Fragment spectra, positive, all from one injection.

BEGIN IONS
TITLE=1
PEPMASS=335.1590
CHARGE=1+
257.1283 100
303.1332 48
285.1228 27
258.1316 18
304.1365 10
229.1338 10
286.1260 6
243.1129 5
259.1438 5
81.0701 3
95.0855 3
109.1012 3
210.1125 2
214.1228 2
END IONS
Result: C17H23N2O5+; most likely C17H22N2O5 as [M+H]+. No structure assigned. Elutes at 3.0 min.
Fragment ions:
- m/z 229.1338 C14H17N2O+
- m/z 243.1129 C14H15N2O2+ loss of C3H8O3
- m/z 257.1283 C15H17N2O2+ loss of C2H6O3
- m/z 259.1438 C15H19N2O2+ loss of C2H4O3
- m/z 285.1228 C16H17N2O3+ loss of CH6O2
- m/z 303.1332 C16H19N2O4+ loss of CH4O

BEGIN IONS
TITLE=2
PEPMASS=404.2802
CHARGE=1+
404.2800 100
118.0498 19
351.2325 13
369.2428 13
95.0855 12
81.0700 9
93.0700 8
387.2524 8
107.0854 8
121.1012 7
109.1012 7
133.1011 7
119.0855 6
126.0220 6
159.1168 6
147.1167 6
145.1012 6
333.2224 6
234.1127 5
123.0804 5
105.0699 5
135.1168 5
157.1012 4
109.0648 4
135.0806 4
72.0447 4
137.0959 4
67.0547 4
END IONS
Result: The ion is best explained as C24H38NO4+. Elutes at 3.3 min.
Fragment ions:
- m/z 67.0547 C5H7+
- m/z 81.0700 C6H9+
- m/z 93.0700 C7H9+
- m/z 95.0855 C7H11+
- m/z 105.0699 C8H9+
- m/z 107.0854 C8H11+
- m/z 109.0648 C7H9O+
- m/z 109.1012 C8H13+
- m/z 119.0855 C9H11+
- m/z 123.0804 C8H11O+
- m/z 135.0806 C9H11O+
- m/z 135.1168 C10H15+
- m/z 137.0959 C9H13O+
- m/z 145.1012 C11H13+
- m/z 157.1012 C12H13+
- m/z 159.1168 C12H15+
- m/z 234.1127 C13H16NO3+
- m/z 333.2224 C24H29O+ loss of H9NO3
- m/z 351.2325 C24H31O2+ loss of 2 H2O + NH3
- m/z 369.2428 C24H33O3+ loss of H2O + NH3
- m/z 387.2524 C24H35O4+ loss of NH3
- m/z 404.2800 C24H38NO4+ (precursor)

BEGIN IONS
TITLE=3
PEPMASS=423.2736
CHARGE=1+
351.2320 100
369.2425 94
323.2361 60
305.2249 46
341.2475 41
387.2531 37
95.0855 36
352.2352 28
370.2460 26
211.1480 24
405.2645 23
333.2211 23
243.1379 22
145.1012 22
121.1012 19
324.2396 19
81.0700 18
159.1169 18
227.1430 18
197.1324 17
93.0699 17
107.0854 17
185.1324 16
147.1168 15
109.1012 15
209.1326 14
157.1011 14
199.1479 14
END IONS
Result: C24H39O6+; most likely C24H38O6 as [M+H]+. No structure assigned. Elutes at 3.2 min.
Fragment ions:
- m/z 81.0700 C6H9+
- m/z 93.0699 C7H9+
- m/z 95.0855 C7H11+
- m/z 107.0854 C8H11+
- m/z 109.1012 C8H13+
- m/z 145.1012 C11H13+
- m/z 157.1011 C12H13+
- m/z 159.1169 C12H15+
- m/z 185.1324 C14H17+
- m/z 197.1324 C15H17+
- m/z 199.1479 C15H19+
- m/z 209.1326 C16H17+
- m/z 211.1480 C16H19+
- m/z 227.1430 C16H19O+
- m/z 305.2249 C23H29+
- m/z 323.2361 C23H31O+
- m/z 333.2211 C24H29O+ loss of H10O5
- m/z 341.2475 C23H33O2+ loss of CH6O4
- m/z 351.2320 C24H31O2+ loss of H8O4
- m/z 369.2425 C24H33O3+ loss of 3 H2O
- m/z 387.2531 C24H35O4+ loss of 2 H2O
- m/z 405.2645 C24H37O5+ loss of H2O
Candidates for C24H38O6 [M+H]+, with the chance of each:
- CC(CCC(=O)O)C1CCC2C3C(=O)C(O)C4CC(O)CCC4(C)C3CC(O)C12C, p=0.09
- CC(CCC(=O)O)C1CCC2C3C(O)CC4CC(O)CCC4(C)C3C(=O)C(O)C12C, p=0.08
- none of these, p=0.83

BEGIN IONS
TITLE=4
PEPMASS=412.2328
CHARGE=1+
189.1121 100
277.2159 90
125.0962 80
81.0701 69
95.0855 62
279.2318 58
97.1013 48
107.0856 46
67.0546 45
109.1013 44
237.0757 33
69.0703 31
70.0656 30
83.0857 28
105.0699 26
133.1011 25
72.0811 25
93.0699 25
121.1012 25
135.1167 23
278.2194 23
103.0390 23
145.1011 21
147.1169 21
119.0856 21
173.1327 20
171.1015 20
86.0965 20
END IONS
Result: Ion formula C18H38NO7S+; adduct and structure open. Elutes at 3.2 min.
Fragment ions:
- m/z 67.0546 C5H7+
- m/z 69.0703 C5H9+
- m/z 81.0701 C6H9+
- m/z 83.0857 C6H11+
- m/z 93.0699 C7H9+
- m/z 95.0855 C7H11+
- m/z 97.1013 C7H13+
- m/z 103.0390 C4H7O3+
- m/z 105.0699 C8H9+
- m/z 107.0856 C8H11+
- m/z 109.1013 C8H13+
- m/z 119.0856 C9H11+
- m/z 125.0962 C8H13O+
- m/z 135.1167 C10H15+
- m/z 145.1011 C11H13+
- m/z 171.1015 C9H15O3+
- m/z 173.1327 C13H17+
- m/z 189.1121 C9H17O4+

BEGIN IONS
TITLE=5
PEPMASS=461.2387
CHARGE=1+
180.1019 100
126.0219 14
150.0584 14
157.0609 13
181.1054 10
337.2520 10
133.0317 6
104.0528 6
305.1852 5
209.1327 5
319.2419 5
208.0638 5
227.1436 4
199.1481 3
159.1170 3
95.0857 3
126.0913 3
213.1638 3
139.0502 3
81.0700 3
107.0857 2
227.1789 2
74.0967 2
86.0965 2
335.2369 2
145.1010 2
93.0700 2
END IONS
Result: No confident match or formula. Elutes at 2.9 min.

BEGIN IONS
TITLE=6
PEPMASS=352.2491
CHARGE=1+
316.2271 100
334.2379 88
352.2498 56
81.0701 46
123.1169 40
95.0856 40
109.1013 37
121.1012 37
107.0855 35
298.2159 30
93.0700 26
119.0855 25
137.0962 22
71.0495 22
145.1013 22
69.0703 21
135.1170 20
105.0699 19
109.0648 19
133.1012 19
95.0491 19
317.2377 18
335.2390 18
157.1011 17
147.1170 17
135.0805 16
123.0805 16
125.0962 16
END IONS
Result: Ion formula C20H34NO4+; adduct and structure open. Elutes at 3.0 min.
Fragment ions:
- m/z 69.0703 C5H9+
- m/z 71.0495 C4H7O+
- m/z 81.0701 C6H9+
- m/z 93.0700 C7H9+
- m/z 95.0491 C6H7O+
- m/z 95.0856 C7H11+
- m/z 105.0699 C8H9+
- m/z 107.0855 C8H11+
- m/z 109.0648 C7H9O+
- m/z 109.1013 C8H13+
- m/z 119.0855 C9H11+
- m/z 123.0805 C8H11O+
- m/z 123.1169 C9H15+
- m/z 125.0962 C8H13O+
- m/z 135.0805 C9H11O+
- m/z 135.1170 C10H15+
- m/z 137.0962 C9H13O+
- m/z 145.1013 C11H13+
- m/z 157.1011 C12H13+
- m/z 298.2159 C20H28NO+ loss of 3 H2O
- m/z 316.2271 C20H30NO2+ loss of 2 H2O
- m/z 334.2379 C20H32NO3+ loss of H2O
- m/z 352.2498 C20H34NO4+ (precursor)

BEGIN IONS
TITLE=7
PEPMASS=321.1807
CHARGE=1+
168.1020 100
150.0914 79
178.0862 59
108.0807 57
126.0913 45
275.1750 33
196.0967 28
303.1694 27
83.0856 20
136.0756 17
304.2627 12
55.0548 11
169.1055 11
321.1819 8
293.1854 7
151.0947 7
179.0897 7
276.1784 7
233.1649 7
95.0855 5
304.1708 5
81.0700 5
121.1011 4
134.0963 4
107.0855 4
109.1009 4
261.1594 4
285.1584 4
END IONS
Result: C17H25N2O4+; most likely C17H24N2O4 as [M+H]+. No structure assigned. Elutes at 3.1 min.
Fragment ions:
- m/z 55.0548 C4H7+
- m/z 81.0700 C6H9+
- m/z 83.0856 C6H11+
- m/z 95.0855 C7H11+
- m/z 107.0855 C8H11+
- m/z 108.0807 C7H10N+
- m/z 126.0913 C7H12NO+
- m/z 134.0963 C9H12N+
- m/z 136.0756 C8H10NO+
- m/z 150.0914 C9H12NO+
- m/z 168.1020 C9H14NO2+
- m/z 178.0862 C10H12NO2+
- m/z 196.0967 C10H14NO3+
- m/z 233.1649 C14H21N2O+ loss of C3H4O3
- m/z 275.1750 C16H23N2O2+ loss of CH2O2
- m/z 293.1854 C16H25N2O3+ loss of CO
- m/z 303.1694 C17H23N2O3+ loss of H2O
- m/z 321.1819 C17H25N2O4+ (precursor)

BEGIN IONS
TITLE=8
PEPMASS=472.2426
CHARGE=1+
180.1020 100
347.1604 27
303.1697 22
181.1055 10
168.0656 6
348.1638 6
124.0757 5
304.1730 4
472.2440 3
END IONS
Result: No confident match or formula. Elutes at 3.2 min.

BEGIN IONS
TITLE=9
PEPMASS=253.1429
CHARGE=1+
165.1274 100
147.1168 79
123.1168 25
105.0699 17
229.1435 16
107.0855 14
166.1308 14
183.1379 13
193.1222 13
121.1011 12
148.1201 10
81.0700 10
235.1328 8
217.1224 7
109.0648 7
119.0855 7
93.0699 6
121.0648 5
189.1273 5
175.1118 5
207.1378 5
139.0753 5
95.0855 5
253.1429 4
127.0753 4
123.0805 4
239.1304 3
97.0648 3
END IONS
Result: Ion formula C14H21O4+; adduct and structure open. Elutes at 3.2 min.
Fragment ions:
- m/z 81.0700 C6H9+
- m/z 93.0699 C7H9+
- m/z 95.0855 C7H11+
- m/z 105.0699 C8H9+
- m/z 107.0855 C8H11+
- m/z 109.0648 C7H9O+
- m/z 119.0855 C9H11+
- m/z 121.0648 C8H9O+
- m/z 123.1168 C9H15+
- m/z 127.0753 C7H11O2+
- m/z 139.0753 C8H11O2+
- m/z 165.1274 C11H17O+ loss of C3H4O3
- m/z 175.1118 C12H15O+ loss of C2H6O3
- m/z 183.1379 C11H19O2+ loss of C3H2O2
- m/z 189.1273 C13H17O+ loss of CH2O2 + H2O
- m/z 193.1222 C12H17O2+ loss of C2H4O2
- m/z 207.1378 C13H19O2+ loss of CH2O2
- m/z 217.1224 C14H17O2+ loss of 2 H2O
- m/z 235.1328 C14H19O3+ loss of H2O
- m/z 253.1429 C14H21O4+ (precursor)

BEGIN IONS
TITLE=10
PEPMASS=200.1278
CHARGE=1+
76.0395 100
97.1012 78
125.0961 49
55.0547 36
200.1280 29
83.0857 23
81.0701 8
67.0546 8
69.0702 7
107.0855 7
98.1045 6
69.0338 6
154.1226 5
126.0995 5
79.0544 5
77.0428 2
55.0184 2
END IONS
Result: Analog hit: 3-hydroxynonanoyl glycine | CCCCCCC(O)CC(=O)NCC(=O)O | [M+H-H2O]+ | delta -14.0157 | -CH2. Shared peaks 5, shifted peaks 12. That gives C10H18NO3+. The formula is firmer than the structure. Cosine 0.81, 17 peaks. Elutes at 3.0 min.
Fragment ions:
- m/z 55.0184 C3H3O+
- m/z 55.0547 C4H7+
- m/z 67.0546 C5H7+
- m/z 69.0338 C4H5O+
- m/z 69.0702 C5H9+
- m/z 76.0395 C2H6NO2+
- m/z 79.0544 C6H7+
- m/z 81.0701 C6H9+
- m/z 83.0857 C6H11+
- m/z 97.1012 C7H13+
- m/z 107.0855 C8H11+ loss of C2H7NO3
- m/z 125.0961 C8H13O+ loss of C2H5NO2
- m/z 154.1226 C9H16NO+ loss of CH2O2
- m/z 200.1280 C10H18NO3+ (precursor)

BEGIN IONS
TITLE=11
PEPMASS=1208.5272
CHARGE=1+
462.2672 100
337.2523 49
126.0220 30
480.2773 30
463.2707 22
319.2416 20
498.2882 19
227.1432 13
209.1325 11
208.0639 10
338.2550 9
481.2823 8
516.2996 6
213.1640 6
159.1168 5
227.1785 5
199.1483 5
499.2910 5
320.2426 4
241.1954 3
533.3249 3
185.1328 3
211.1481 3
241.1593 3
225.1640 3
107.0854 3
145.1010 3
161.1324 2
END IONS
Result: No confident match or formula. Elutes at 3.2 min.

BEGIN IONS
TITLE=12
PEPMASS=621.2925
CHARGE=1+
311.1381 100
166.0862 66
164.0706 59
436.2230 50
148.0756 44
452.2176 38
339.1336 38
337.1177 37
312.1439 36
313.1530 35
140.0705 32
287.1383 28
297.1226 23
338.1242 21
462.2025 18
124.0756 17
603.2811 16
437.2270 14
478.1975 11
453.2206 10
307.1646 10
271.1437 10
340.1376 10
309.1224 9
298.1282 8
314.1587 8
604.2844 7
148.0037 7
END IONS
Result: C33H41N4O8+; most likely C33H40N4O8 as [M+H]+. No structure assigned. Likely class: Tetrapyrroles and derivatives. Elutes at 3.1 min.
Fragment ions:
- m/z 124.0756 C7H10NO+
- m/z 140.0705 C7H10NO2+
- m/z 148.0756 C9H10NO+
- m/z 164.0706 C9H10NO2+
- m/z 166.0862 C9H12NO2+
- m/z 271.1437 C16H19N2O2+
- m/z 287.1383 C16H19N2O3+
- m/z 297.1226 C17H17N2O3+
- m/z 307.1646 C16H23N2O4+
- m/z 309.1224 C18H17N2O3+
- m/z 311.1381 C18H19N2O3+
- m/z 313.1530 C18H21N2O3+
- m/z 337.1177 C19H17N2O4+
- m/z 338.1242 C16H20NO7+
- m/z 339.1336 C19H19N2O4+
- m/z 436.2230 C25H30N3O4+
- m/z 452.2176 C25H30N3O5+
- m/z 462.2025 C26H28N3O5+
- m/z 478.1975 C26H28N3O6+
- m/z 603.2811 C33H39N4O7+ loss of H2O

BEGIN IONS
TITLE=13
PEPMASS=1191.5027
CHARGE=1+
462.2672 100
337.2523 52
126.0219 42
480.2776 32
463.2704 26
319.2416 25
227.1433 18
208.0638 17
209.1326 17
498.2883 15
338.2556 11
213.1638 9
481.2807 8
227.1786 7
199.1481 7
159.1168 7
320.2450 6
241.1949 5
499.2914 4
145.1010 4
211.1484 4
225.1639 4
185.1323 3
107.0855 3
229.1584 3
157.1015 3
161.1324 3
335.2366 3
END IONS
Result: Not annotated. Elutes at 3.0 min.

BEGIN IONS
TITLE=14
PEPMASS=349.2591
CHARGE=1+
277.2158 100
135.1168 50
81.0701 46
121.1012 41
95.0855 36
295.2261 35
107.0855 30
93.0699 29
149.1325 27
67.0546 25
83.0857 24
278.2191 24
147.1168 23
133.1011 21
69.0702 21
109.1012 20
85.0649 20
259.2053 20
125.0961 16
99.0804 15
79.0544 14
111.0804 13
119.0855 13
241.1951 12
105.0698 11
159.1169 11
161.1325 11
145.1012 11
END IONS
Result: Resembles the [M+H]+ spectrum of 3alpha,6beta,7beta,12alpha-Tetrahydroxy-5beta-cholan-24-oic Acid (CC(CCC(=O)O)C1CCC2C3C(O)C(O)C4CC(O)CCC4(C)C3CC(O)C12C, m/z 425.2898); the precursor differs by -C6H4. 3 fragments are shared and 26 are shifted. Likely C18H36O6, observed as [M+H]+. The link is tentative. Elutes at 3.0 min.
Fragment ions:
- m/z 67.0546 C5H7+
- m/z 69.0702 C5H9+
- m/z 81.0701 C6H9+
- m/z 83.0857 C6H11+
- m/z 93.0699 C7H9+
- m/z 95.0855 C7H11+
- m/z 99.0804 C6H11O+
- m/z 107.0855 C8H11+
- m/z 109.1012 C8H13+
- m/z 119.0855 C9H11+
- m/z 135.1168 C10H15+
- m/z 145.1012 C11H13+
- m/z 149.1325 C11H17+
- m/z 159.1169 C12H15+
- m/z 161.1325 C12H17+
- m/z 259.2053 C18H27O+ loss of H10O5
- m/z 277.2158 C18H29O2+ loss of H8O4
- m/z 295.2261 C18H31O3+ loss of 3 H2O

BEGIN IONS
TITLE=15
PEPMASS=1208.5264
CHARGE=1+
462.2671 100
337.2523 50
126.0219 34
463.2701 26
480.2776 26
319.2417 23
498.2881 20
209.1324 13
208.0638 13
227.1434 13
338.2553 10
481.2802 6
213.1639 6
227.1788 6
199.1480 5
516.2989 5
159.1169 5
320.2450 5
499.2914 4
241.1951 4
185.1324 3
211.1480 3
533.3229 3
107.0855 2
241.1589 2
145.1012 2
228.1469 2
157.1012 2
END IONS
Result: Not annotated. Elutes at 3.0 min.

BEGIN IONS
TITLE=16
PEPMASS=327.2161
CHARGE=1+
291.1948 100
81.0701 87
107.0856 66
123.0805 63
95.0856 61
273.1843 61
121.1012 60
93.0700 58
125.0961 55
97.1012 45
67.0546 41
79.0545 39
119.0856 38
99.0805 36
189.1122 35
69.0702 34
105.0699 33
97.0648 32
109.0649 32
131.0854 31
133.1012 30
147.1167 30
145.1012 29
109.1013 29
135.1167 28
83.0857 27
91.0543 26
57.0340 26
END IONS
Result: Ion formula C18H31O5+; adduct and structure open. Elutes at 3.1 min.
Fragment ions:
- m/z 57.0340 C3H5O+
- m/z 67.0546 C5H7+
- m/z 69.0702 C5H9+
- m/z 79.0545 C6H7+
- m/z 81.0701 C6H9+
- m/z 83.0857 C6H11+
- m/z 91.0543 C7H7+
- m/z 93.0700 C7H9+
- m/z 95.0856 C7H11+
- m/z 97.0648 C6H9O+
- m/z 97.1012 C7H13+
- m/z 99.0805 C6H11O+
- m/z 105.0699 C8H9+
- m/z 107.0856 C8H11+
- m/z 109.0649 C7H9O+
- m/z 109.1013 C8H13+
- m/z 119.0856 C9H11+
- m/z 123.0805 C8H11O+
- m/z 125.0961 C8H13O+
- m/z 131.0854 C10H11+
- m/z 135.1167 C10H15+
- m/z 145.1012 C11H13+
- m/z 189.1122 C9H17O4+
- m/z 273.1843 C18H25O2+ loss of 3 H2O
- m/z 291.1948 C18H27O3+ loss of 2 H2O

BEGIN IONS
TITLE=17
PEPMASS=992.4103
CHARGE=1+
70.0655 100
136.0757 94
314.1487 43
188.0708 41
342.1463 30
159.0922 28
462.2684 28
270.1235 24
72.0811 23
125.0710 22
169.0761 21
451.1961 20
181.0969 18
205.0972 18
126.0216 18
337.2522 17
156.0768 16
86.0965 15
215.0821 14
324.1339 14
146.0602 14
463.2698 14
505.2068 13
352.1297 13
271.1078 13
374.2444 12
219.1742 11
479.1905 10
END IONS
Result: Legumenin, CC(C)C1NC(=O)C2NC(=O)C(Cc3ccc(O)cc3)NC(=O)C3CCCN3C(=O)C3CC(Oc4ccc(cc4)CC(NC1=O)C(=O)NC(C(C)O)C(=O)NC(C(=O)O)Cc1cn2c2ccccc12)C(=O)N3 or a close isomer (C50H57N9O13, [M+H]+). Elutes at 3.2 min.
Fragment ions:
- m/z 70.0655 C4H8N+
- m/z 72.0811 C4H10N+
- m/z 86.0965 C5H12N+
- m/z 125.0710 C6H9N2O+
- m/z 136.0757 C8H10NO+
- m/z 146.0602 C9H8NO+
- m/z 156.0768 C6H10N3O2+
- m/z 159.0922 C10H11N2+
- m/z 169.0761 C11H9N2+
- m/z 181.0969 C9H13N2O2+
- m/z 188.0708 C11H10NO2+
- m/z 205.0972 C11H13N2O2+
- m/z 215.0821 C12H11N2O2+
- m/z 219.1742 C15H23O+
- m/z 270.1235 C15H16N3O2+
- m/z 271.1078 C15H15N2O3+
- m/z 324.1339 C18H18N3O3+
- m/z 337.2522 C24H33O+
Candidates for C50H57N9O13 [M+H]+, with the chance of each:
- Legumenin, CC(C)C1NC(=O)C2NC(=O)C(Cc3ccc(O)cc3)NC(=O)C3CCCN3C(=O)C3CC(Oc4ccc(cc4)CC(NC1=O)C(=O)NC(C(C)O)C(=O)NC(C(=O)O)Cc1cn2c2ccccc12)C(=O)N3, p=0.39
- none of these, p=0.61

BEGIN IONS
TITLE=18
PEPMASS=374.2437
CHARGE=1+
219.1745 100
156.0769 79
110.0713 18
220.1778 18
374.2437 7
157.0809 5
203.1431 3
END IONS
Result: C21H32N3O3+; most likely C21H31N3O3 as [M+H]+. No structure assigned. Elutes at 3.2 min.
Fragment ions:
- m/z 110.0713 C5H8N3+
- m/z 156.0769 C6H10N3O2+
- m/z 219.1745 C15H23O+
- m/z 374.2437 C21H32N3O3+ (precursor)
Candidates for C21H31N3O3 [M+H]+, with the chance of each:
- CC(C)(C)c1cc(CNC(Cc2cnc[nH]2)C(=O)O)cc(C(C)(C)C)c1O (in silico), p=0.20
- none of these, p=0.80

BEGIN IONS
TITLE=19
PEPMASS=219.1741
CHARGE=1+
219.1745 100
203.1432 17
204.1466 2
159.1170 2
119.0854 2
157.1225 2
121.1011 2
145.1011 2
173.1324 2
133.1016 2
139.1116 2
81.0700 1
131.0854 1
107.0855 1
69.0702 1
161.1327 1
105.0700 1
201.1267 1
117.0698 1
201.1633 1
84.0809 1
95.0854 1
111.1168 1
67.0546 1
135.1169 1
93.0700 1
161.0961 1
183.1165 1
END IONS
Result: Ion formula C15H23O+; adduct and structure open. Elutes at 3.1 min.
Fragment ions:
- m/z 67.0546 C5H7+
- m/z 69.0702 C5H9+
- m/z 81.0700 C6H9+
- m/z 93.0700 C7H9+
- m/z 95.0854 C7H11+
- m/z 105.0700 C8H9+
- m/z 107.0855 C8H11+
- m/z 111.1168 C8H15+
- m/z 117.0698 C9H9+
- m/z 119.0854 C9H11+
- m/z 131.0854 C10H11+ loss of C5H12O
- m/z 135.1169 C10H15+ loss of C5H8O
- m/z 139.1116 C9H15O+ loss of C6H8
- m/z 145.1011 C11H13+ loss of C4H10O
- m/z 159.1170 C12H15+ loss of C3H8O
- m/z 161.1327 C12H17+ loss of C3H6O
- m/z 173.1324 C13H17+ loss of C2H6O
- m/z 201.1633 C15H21+ loss of H2O
- m/z 203.1432 C14H19O+ loss of CH4
- m/z 219.1745 C15H23O+ (precursor)

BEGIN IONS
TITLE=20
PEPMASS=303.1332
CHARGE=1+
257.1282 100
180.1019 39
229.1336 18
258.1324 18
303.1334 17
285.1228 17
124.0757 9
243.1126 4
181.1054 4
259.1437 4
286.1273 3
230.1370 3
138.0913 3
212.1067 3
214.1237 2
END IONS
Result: Ion formula C16H19N2O4+; adduct and structure open. Elutes at 3.0 min.
Fragment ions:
- m/z 124.0757 C7H10NO+
- m/z 180.1019 C10H14NO2+
- m/z 229.1336 C14H17N2O+ loss of C2H2O3
- m/z 243.1126 C14H15N2O2+ loss of C2H4O2
- m/z 257.1282 C15H17N2O2+ loss of CH2O2
- m/z 285.1228 C16H17N2O3+ loss of H2O
- m/z 303.1334 C16H19N2O4+ (precursor)

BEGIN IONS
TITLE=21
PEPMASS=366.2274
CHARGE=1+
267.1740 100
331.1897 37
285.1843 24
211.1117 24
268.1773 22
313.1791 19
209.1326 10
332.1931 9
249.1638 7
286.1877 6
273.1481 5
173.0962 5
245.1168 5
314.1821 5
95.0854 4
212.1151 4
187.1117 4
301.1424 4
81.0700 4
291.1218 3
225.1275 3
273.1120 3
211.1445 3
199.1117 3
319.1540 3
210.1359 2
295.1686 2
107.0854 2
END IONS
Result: C20H32NO5+; most likely C20H28O5 as [M+NH4]+. No structure assigned. Likely class: Prenol lipids. Elutes at 3.3 min.
Fragment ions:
- m/z 95.0854 C7H11+
- m/z 173.0962 C12H13O+
- m/z 249.1638 C19H21+
- m/z 267.1740 C19H23O+ loss of CH9NO4
- m/z 273.1481 C17H21O3+ loss of C3H11NO2
- m/z 285.1843 C19H25O2+ loss of CH7NO3
- m/z 313.1791 C20H25O3+ loss of 2 H2O + NH3
- m/z 331.1897 C20H27O4+ loss of H2O + NH3

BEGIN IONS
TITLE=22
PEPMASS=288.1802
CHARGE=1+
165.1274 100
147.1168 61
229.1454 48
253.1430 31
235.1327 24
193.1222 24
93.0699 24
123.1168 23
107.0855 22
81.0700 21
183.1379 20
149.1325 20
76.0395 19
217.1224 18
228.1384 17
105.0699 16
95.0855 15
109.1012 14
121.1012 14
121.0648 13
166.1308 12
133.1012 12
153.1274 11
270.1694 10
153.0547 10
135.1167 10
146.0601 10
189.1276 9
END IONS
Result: C14H26NO5+; most likely C14H22O5 as [M+NH4]+. No structure assigned. Elutes at 3.2 min.
Fragment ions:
- m/z 81.0700 C6H9+
- m/z 93.0699 C7H9+
- m/z 95.0855 C7H11+
- m/z 105.0699 C8H9+
- m/z 107.0855 C8H11+
- m/z 109.1012 C8H13+
- m/z 121.0648 C8H9O+
- m/z 123.1168 C9H15+
- m/z 135.1167 C10H15+
- m/z 149.1325 C11H17+
- m/z 153.0547 C8H9O3+
- m/z 153.1274 C10H17O+
- m/z 165.1274 C11H17O+
- m/z 183.1379 C11H19O2+
- m/z 189.1276 C13H17O+ loss of CH9NO4
- m/z 193.1222 C12H17O2+ loss of C2H9NO3
- m/z 217.1224 C14H17O2+ loss of H9NO3
- m/z 235.1327 C14H19O3+ loss of 2 H2O + NH3
- m/z 253.1430 C14H21O4+ loss of H2O + NH3
- m/z 270.1694 C14H24NO4+ loss of H2O

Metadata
Sample origin: Mus musculus
Instrument: Q Exactive
Preparation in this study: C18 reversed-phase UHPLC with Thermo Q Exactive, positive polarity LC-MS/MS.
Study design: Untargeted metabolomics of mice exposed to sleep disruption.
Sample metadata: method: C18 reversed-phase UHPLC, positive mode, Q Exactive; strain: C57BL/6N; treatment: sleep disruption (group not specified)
Project: ONR MouseStudy
